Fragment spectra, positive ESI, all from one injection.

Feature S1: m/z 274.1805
- up to 10%: 88.0763 [C4H10NO+], 144.0466, 147.0587, 213.0060, 214.9196
- 10 to 30%: 172.0760 [C11H10NO+], 186.0911 [C12H12NO+ loss of C5H12O]
- 30 to 70%: 159.0683 [C10H9NO+•]
- over 70%: 274.1801 [C17H24NO2+ (precursor)]
-> Likely formula C17H23NO2 ([M+H]+, ion C17H24NO2+). Estimated probability 0.92. RT = 345 s.
Chance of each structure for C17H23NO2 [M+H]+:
- 2-n-octyl-4-hydroxyquinoline N-oxide, CCCCCCCCc1cc(O)c2ccccc2[n+]1[O-] 0.48
- 2-heptyl-1-methoxy-4(1H)-quinolinone, CCCCCCCc1cc(=O)c2ccccc2n1OC 0.05
- something else 0.47

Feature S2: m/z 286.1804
- up to 10%: 144.0450 [C9H6NO+], 162.0544 [C9H8NO2+], 212.1067 [C14H14NO+ loss of C4H10O], 240.1370 [C16H18NO+ loss of C2H6O]
- 10 to 30%: 159.0675 [C10H9NO+•], 172.0744 [C11H10NO+], 174.0558
- 30 to 70%: 184.0755 [C12H10NO+], 198.0908 [C13H12NO+ loss of C5H12O]
- over 70%: 286.1798 [C18H24NO2+ (precursor)]
-> [M+H]+ of C18H23NO2; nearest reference CCCCCC=CCc1c(C)c(O)c2ccccc2[n+]1[O-], or a close isomer. RT = 352 s

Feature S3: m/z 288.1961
- up to 10%: 120.0446 [C7H6NO+], 144.0444 [C9H6NO+], 162.0548 [C9H8NO2+], 172.0748 [C11H10NO+], 175.0626 [C10H9NO2+•], 200.1069 [C13H14NO+ loss of C5H12O], 270.1833
- 10 to 30%: 186.0914 [C12H12NO+]
- 30 to 70%: 159.0685 [C10H9NO+•]
- over 70%: 288.1959 [C18H26NO2+ (precursor)]
-> Composition C18H26NO2+; not identified further. Estimated probability 1.00. RT = 364 s

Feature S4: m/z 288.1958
- up to 10%: 144.0443 [C9H6NO+], 158.0603 [C10H8NO+], 172.0760 [C11H10NO+], 173.0809, 175.0622, 186.0915 [C12H12NO+], 270.1845 [C18H24NO+ loss of H2O]
- 10 to 30%: 162.0548 [C9H8NO2+]
- 30 to 70%: 159.0680 [C10H9NO+•]
- over 70%: 288.1958 [C18H26NO2+ (precursor)]
-> Level 3: related to the [M+H]+ ion of a known compound, CCCCCCCCCc1c(C)c(O)c2ccccc2[n+]1[O-], with -CH2 (-14.0157 Da). Ion C18H26NO2+, neutral C18H25NO2. Most simply one CH2 fewer (demethylated form or lower homolog), position undetermined. The formula is firmer than the structure. RT = 366 s

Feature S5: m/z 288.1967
- up to 10%: 140.9868, 147.0644, 172.0757 [C11H10NO+], 175.0631 [C10H9NO2+•], 186.0908 [C12H12NO+], 189.0753, 203.0928
- 10 to 30%: 162.0568
- 30 to 70%: 159.0684 [C10H9NO+•]
- over 70%: 288.1959 [C18H26NO2+ (precursor)]
-> Composition C18H26NO2+; not identified further. Estimated probability 1.00. RT = 380 s

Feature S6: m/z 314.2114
- up to 10%: 146.0615, 184.0755 [C12H10NO+], 188.0708 [C11H10NO2+], 198.0938, 296.2027
- 10 to 30%: 162.0546 [C9H8NO2+], 175.0623 [C10H9NO2+•]
- 30 to 70%: 159.0678 [C10H9NO+•], 172.0757 [C11H10NO+]
- over 70%: 314.2113 [C20H28NO2+ (precursor)]
-> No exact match. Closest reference: a known compound, CCCCCC=CCc1c(C)c(O)c2ccccc2[n+]1[O-] ([M+H]+ 286.1802), shifted by +28.0313 (+C2H4). Likely C20H27NO2, observed as [M+H]+. Treat the relationship as a lead only. RT = 386 s

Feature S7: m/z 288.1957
- up to 10%: 147.0688, 159.0671, 172.0760, 188.0706 [C11H10NO2+], 202.0871, 286.2160
- 10 to 30%: 175.0617 [C10H9NO2+•]
- over 70%: 288.1946 [C18H26NO2+ (precursor)]
-> Composition C18H26NO2+; not identified further. Class: Quinolines and derivatives. Estimated probability 1.00. RT = 390 s

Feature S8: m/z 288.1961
- up to 10%: 147.0677 [C9H9NO+•], 188.0705 [C11H10NO2+], 202.0861
- 10 to 30%: 175.0624 [C10H9NO2+•]
- over 70%: 288.1951 [C18H26NO2+ (precursor)]
-> Composition C18H26NO2+; not identified further. Estimated probability 0.99. RT = 392 s

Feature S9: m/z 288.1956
- up to 10%: 130.0688, 146.0602 [C9H8NO+], 147.0702, 159.0740, 186.0562, 188.0715, 202.0854 [C12H12NO2+ loss of C6H14], 286.1806
- 10 to 30%: 175.0621 [C10H9NO2+•]
- over 70%: 288.1956 [C18H26NO2+ (precursor)]
-> Composition C18H26NO2+; not identified further. Class: Quinolines and derivatives. Estimated probability 1.00. RT = 400 s

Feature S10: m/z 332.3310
- up to 10%: 183.0978, 292.1613
- 30 to 70%: 91.0537 [C7H7+], 332.3311 [C23H42N+ (precursor)]
- over 70%: 240.2688 [C16H34N+ loss of C7H8]
-> Benzyl-dimethyl-tetradecylammonium, CCCCCCCCCCCCCC[N+](C)(C)Cc1ccccc1 or a close isomer (C23H42N, [M]+). Estimated probability 0.91. RT = 410 s.
Chance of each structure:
- Benzyl-dimethyl-tetradecylammonium, CCCCCCCCCCCCCC[N+](C)(C)Cc1ccccc1 as [M]+ 0.44
- N-benzyl-14-methylpentadecan-1-amine, CC(C)CCCCCCCCCCCCCNCc1ccccc1 as [M+H]+ 0.06
- N-benzylhexadecan-1-amine, CCCCCCCCCCCCCCCCNCc1ccccc1 as [M+H]+ 0.04
- something else 0.46

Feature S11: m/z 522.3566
- up to 10%: 86.0957 [C5H12N+], 125.0002 [C2H6O4P+], 166.0632 [C5H13NO3P+], 258.1106, 339.2913, 504.3425 [C26H51NO6P+ loss of H2O]
- 10 to 30%: 104.1064 [C5H14NO+], 522.3552 [C26H53NO7P+ (precursor)]
- over 70%: 184.0728 [C5H15NO4P+]
-> Lipid: LPC 18:1 (C26H52NO7P, [M+H]+). The chain is known only by its carbons and double bonds. RT = 411 s

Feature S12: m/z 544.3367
- up to 10%: 86.0958, 201.1093, 216.9422, 313.1451, 339.2884 [C21H39O3+], 441.2393
- 10 to 30%: 104.1063 [C5H14NO+], 146.9826, 544.3339 [C26H52NNaO7P+ (precursor)]
- over 70%: 485.2634 [C23H43NaO7P+ loss of C3H9N]
-> Likely formula C26H52NO7P ([M+Na]+, ion C26H52NNaO7P+). Class: Glycerophospholipids. Estimated probability 0.95. RT = 414 s

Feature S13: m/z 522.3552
- up to 10%: 86.0962 [C5H12N+], 125.0004 [C2H6O4P+], 258.1097, 339.2906, 504.3436 [C26H51NO6P+ loss of H2O]
- 10 to 30%: 104.1065 [C5H14NO+], 522.3546 [C26H53NO7P+ (precursor)]
- over 70%: 184.0736 [C5H15NO4P+]
-> Level 3: LPC 18:1 | C26H52NO7P | [M+H]+. Double-bond position and branching are not determined. RT = 415 s

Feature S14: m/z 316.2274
- up to 10%: 144.0440 [C9H6NO+], 175.0614, 186.0894, 189.0794, 214.1245, 314.2134
- 10 to 30%: 162.0548 [C9H8NO2+], 172.0753 [C11H10NO+]
- 30 to 70%: 159.0683 [C10H9NO+•]
- over 70%: 316.2271 [C20H30NO2+ (precursor)]
-> Likely formula C20H29NO2 ([M+H]+, ion C20H30NO2+). Estimated probability 0.97. RT = 416 s.
Chance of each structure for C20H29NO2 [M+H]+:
- CCCCCCCCCCCc1cc(O)c2ccccc2[n+]1[O-] (in silico) 0.13
- something else 0.87

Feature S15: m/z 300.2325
- up to 10%: 85.1011 [C6H13+], 172.0754 [C11H10NO+], 188.0724
- 30 to 70%: 159.0679 [C10H9NO+•]
- over 70%: 300.2321 [C20H30NO+ (precursor)]
-> Likely formula C20H29NO ([M+H]+, ion C20H30NO+). Estimated probability 0.91. RT = 428 s.
Chance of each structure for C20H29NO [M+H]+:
- 1-methyl-2-n-decylquinolin-4(1h)-one, CCCCCCCCCCc1cc(=O)c2ccccc2n1C 0.33
- 2-Undecyl-4(1H)-quinolinone, CCCCCCCCCCCc1cc(=O)c2ccccc2[nH]1 0.13
- something else 0.54

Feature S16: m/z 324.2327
- up to 10%: 200.1074 [C13H14NO+], 212.1060 [C14H14NO+], 264.1134
- 10 to 30%: 184.0747 [C12H10NO+], 185.0827 [C12H11NO+•], 186.2219
- 30 to 70%: 159.0683 [C10H9NO+•], 172.0760 [C11H10NO+], 198.0912 [C13H12NO+]
- over 70%: 324.2307 [C22H30NO+ (precursor)]
-> Composition C22H30NO+; not identified further. Estimated probability 1.00. RT = 438 s

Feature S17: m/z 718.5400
- up to 10%: 174.9516, 310.9250, 575.5051
- 10 to 30%: 83.0835, 109.1004 [C8H13+], 200.9504, 239.2379, 244.9748, 378.9166
- over 70%: 577.5155
-> Level 3: PE 34:1 | C39H76NO8P | [M+H]+. RT = 520 s

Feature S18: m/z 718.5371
- up to 10%: 81.0689 [C6H9+], 97.1065, 158.9678 [CH4O7P+], 174.9513, 239.2357 [C16H31O+], 310.9291, 313.2734 [C19H37O3+], 339.2914
- 10 to 30%: 265.2521 [C18H33O+]
- over 70%: 577.5192 [C37H69O4+]
-> Fragments are those of a phosphatidylethanolamine. Mass fits PE 34:1, C39H76NO8P, as [M+H]+. Only the total of carbons and double bonds is known. RT = 522 s

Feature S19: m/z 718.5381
- up to 10%: 85.1011 [C6H13+], 158.9655, 200.9518, 226.9510, 310.9253, 339.2879 [C21H39O3+], 378.9173, 575.5016 [C37H67O4+]
- 10 to 30%: 265.2524 [C18H33O+]
- over 70%: 577.5143
-> Lipid: PE 34:1 (C39H76NO8P, [M+H]+). Sum composition; the individual chains are not resolved. RT = 527 s

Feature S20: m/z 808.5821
- up to 10%: 265.2514 [C18H33O+], 467.2563, 526.3291, 604.5391
- 10 to 30%: 86.0976, 603.5303 [C37H72NaO4+]
- 30 to 70%: 625.5167, 749.5080 [C41H75NaO8P+ loss of C3H9N]
- over 70%: 146.9815 [C2H5NaO4P+], 808.5806
-> Composition C44H84NNaO8P+; not identified further. Class: Glycerophospholipids. Estimated probability 0.95. RT = 530 s

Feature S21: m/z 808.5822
- up to 10%: 147.9859, 467.2516 [C23H41NaO6P+], 627.5218
- 10 to 30%: 86.0960 [C5H12N+], 603.5349 [C39H71O4+], 626.5197
- 30 to 70%: 625.5168, 749.5060 [C41H75NaO8P+ loss of C3H9N]
- over 70%: 146.9822 [C2H5NaO4P+], 808.5807 [C44H84NNaO8P+ (precursor)]
-> Composition C44H84NNaO8P+; not identified further. Estimated probability 0.95. RT = 559 s

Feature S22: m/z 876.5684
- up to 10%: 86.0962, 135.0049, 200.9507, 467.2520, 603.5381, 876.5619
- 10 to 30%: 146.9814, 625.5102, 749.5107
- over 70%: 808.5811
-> No annotation. RT = 559 s

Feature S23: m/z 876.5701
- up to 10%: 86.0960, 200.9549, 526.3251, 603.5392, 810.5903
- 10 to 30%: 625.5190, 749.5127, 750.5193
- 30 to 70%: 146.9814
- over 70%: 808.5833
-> Unknown. RT = 575 s

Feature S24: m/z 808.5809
- up to 10%: 265.2542, 467.2540, 751.5177
- 10 to 30%: 86.0961 [C5H12N+], 603.5374 [C42H69NO+•], 626.5215
- 30 to 70%: 625.5172, 749.5106 [C41H75NaO8P+ loss of C3H9N]
- over 70%: 146.9819 [C2H5NaO4P+], 808.5826 [C44H84NNaO8P+ (precursor)]
-> Composition C44H84NNaO8P+; not identified further. Estimated probability 0.95. RT = 577 s

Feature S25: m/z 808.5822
- up to 10%: 467.2528 [C23H41NaO6P+], 627.5185, 751.5144
- 10 to 30%: 86.0957 [C5H12N+], 603.5342 [C39H71O4+], 750.5099
- 30 to 70%: 625.5143, 749.5055 [C41H75NaO8P+ loss of C3H9N]
- over 70%: 146.9811 [C2H5NaO4P+], 808.5803 [C44H84NNaO8P+ (precursor)]
-> Composition C44H84NNaO8P+; not identified further. Estimated probability 0.95. RT = 595 s

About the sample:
Organism: Pseudomonas aeruginosa
Acquired on: impact HD
Preparation in this study: Static 48 h culture at 37 C in SCFM2; extracted with ethyl acetate:methanol, resuspended in methanol; Kinetex C18 UPLC, 9 min water-acetonitrile gradient, Bruker maXis II qTOF, positive ESI data-dependent MS/MS.
Origin: laboratory strain
Extract: ethyl acetate:methanol 1:1
Time: 48 h
Medium: dialyzed bovine submaxillary mucin SCFM2 artificial sputum medium
Strain: PA14
Data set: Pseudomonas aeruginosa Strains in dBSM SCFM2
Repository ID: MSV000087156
